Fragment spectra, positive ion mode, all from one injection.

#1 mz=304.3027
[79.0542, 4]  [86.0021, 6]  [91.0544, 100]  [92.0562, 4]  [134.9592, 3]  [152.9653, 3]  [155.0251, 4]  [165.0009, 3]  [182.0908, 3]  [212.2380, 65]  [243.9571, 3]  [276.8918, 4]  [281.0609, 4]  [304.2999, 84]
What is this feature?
The ion is C21H38N+. (p = 0.94). Observed at 3.7 min.

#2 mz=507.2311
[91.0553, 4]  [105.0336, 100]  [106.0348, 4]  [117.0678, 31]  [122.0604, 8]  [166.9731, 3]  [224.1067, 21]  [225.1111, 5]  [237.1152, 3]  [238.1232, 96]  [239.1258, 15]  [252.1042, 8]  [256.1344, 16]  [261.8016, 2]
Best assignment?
C32H30N2O4, seen as [M+H]+; assigned to Asperphenamate, O=C(NC(COC(=O)C(Cc1ccccc1)NC(=O)c1ccccc1)Cc1ccccc1)c1ccccc1. (p = 0.97). Observed at 3.8 min.
Candidates for C32H30N2O4 [M+H]+, with the chance of each: 0.97 Asperphenamate, O=C(NC(COC(=O)C(Cc1ccccc1)NC(=O)c1ccccc1)Cc1ccccc1)c1ccccc1; 0.03 something else

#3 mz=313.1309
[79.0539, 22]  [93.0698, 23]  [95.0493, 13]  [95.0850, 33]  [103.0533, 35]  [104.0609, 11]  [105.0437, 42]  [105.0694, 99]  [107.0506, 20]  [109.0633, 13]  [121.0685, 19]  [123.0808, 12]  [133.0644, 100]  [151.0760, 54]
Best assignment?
The ion is C15H21O7+. (p = 0.93). Observed at 1.9 min.
Candidates for C15H22O8 [M+H-H2O]+, with the chance of each: 0.41 Bartsioside, OCC1=CCC2C=COC(OC3OC(CO)C(O)C(O)C3O)C12; 0.59 something else

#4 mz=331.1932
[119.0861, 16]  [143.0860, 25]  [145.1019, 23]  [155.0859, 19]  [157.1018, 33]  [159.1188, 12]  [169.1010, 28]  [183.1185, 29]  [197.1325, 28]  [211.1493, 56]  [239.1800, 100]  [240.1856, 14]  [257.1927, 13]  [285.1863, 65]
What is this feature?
The ion is C20H27O4+. (p = 1.00). Observed at 3.0 min.

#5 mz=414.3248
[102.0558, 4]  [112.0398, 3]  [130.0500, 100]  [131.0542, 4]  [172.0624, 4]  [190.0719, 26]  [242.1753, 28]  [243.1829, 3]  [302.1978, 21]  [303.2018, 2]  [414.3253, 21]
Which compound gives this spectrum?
Ion C23H44NO5+, likely [M+H]+ of C23H43NO5; structure open. (p = 0.95). Observed at 4.9 min.

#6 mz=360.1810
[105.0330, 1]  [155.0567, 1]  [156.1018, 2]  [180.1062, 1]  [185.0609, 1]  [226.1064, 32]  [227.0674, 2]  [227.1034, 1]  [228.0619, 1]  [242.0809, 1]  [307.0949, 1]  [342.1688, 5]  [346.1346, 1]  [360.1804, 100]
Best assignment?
C18H27NO5, seen as [M+Na]+; assigned to CC(C)(O)CC(CO)NC(=O)CC(O)CC(=O)Cc1ccccc1. (p = 1.00). Observed at 2.3 min.
Candidates for C18H27NO5 [M+Na]+, with the chance of each: 1.00 CC(C)(O)CC(CO)NC(=O)CC(O)CC(=O)Cc1ccccc1; 0.00 something else

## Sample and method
Instrument: Maxis II HD Bruker q-TOF
Preparation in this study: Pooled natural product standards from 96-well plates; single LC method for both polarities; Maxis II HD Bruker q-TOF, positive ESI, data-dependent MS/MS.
Run type: standard
Data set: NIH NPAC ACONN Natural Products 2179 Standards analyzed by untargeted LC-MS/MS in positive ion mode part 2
